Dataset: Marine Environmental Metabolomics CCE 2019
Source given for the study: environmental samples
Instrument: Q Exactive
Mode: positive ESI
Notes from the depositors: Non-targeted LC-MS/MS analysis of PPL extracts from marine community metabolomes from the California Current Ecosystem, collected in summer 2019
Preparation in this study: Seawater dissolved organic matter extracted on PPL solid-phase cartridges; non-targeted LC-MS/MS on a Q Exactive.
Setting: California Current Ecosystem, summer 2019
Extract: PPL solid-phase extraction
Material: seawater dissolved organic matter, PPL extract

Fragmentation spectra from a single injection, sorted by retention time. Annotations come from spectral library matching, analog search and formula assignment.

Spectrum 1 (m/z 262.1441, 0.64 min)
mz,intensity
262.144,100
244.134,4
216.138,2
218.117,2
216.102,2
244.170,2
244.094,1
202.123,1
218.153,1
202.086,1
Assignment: Peaks explained: 244.134 C15H18NO2+, 202.123 C13H16NO+, 202.086 C12H12NO2+. The ion is C15H20NO3+. (p = 1.00)

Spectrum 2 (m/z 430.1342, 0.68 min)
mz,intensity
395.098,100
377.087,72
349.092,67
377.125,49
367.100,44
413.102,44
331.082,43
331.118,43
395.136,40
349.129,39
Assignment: Likely formula C18H20O11 ([M+NH4]+, ion C18H24NO11+). (p = 0.96)

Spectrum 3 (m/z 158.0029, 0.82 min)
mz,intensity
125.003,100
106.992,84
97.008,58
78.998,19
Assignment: Unknown.

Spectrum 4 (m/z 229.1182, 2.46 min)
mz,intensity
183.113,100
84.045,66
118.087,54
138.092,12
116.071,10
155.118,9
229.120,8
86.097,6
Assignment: Losses: CH2O2 (formic acid (or H2O + CO)) to 183.113. Level 3: C10H16N2O4 | [M+H]+ | Pyroglutamylvaline or isomer | CC(C)C(NC(=O)C1CCC(=O)N1)C(=O)O. Class: Organic acids and derivatives / Carboxylic acids and derivatives.

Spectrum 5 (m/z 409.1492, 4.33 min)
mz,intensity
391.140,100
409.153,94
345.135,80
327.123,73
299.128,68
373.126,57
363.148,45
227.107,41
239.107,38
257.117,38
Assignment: Assigned ions: 391.140 C20H23O8+, 345.135 C19H21O6+, 327.123 C19H19O5+. The ion is C20H25O9+. (p = 1.00)

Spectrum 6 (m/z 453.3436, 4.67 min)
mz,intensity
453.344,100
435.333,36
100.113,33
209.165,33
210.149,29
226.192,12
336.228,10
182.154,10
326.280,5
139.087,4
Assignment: The ion is C24H45N4O4+. Likely class: Lactams. (p = 1.00)

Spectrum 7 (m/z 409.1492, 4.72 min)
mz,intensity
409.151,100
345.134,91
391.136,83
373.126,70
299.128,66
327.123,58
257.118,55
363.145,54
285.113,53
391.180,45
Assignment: The ion is C20H25O9+. (p = 1.00)

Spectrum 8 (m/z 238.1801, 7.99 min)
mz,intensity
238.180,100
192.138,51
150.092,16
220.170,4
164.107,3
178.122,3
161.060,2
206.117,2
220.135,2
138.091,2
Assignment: Peaks explained: 220.170 C14H22NO+, 192.138 C12H18NO+, 164.107 C10H14NO+, 150.092 C9H12NO+. The ion is C14H24NO2+. (p = 0.99)

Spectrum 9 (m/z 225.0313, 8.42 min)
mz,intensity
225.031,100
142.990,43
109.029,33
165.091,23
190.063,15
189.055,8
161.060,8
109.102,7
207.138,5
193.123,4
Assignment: Likely formula C11H9ClO3 ([M+H]+, ion C11H10ClO3+). (p = 0.94)

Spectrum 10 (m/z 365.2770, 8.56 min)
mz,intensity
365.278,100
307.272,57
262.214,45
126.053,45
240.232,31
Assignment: Lauramidopropyl betaine, CCCCCCCCCCCC(=O)NCCC[N+](C)(C)CC(=O)[O-] or a close isomer (C19H38N2O3, [M+Na]+). Likely class: Carboxylic acids and derivatives. (p = 0.94).
Structure candidates for C19H38N2O3 [M+Na]+, most likely first: Lauramidopropyl betaine, CCCCCCCCCCCC(=O)NCCC[N+](C)(C)CC(=O)[O-], p=0.94 | other, p=0.06

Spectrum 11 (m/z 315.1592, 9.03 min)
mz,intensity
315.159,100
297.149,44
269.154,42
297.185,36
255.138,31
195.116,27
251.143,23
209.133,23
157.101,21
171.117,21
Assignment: Peaks explained: 297.149 C19H21O3+, 269.154 C18H21O2+, 209.133 C16H17+, 171.117 C13H15+. The ion is C19H23O4+. (p = 1.00)

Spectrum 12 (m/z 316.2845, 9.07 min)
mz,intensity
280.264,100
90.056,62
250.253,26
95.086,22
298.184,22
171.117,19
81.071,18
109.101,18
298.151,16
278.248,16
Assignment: The ion is C18H38NO3+. (p = 0.97)
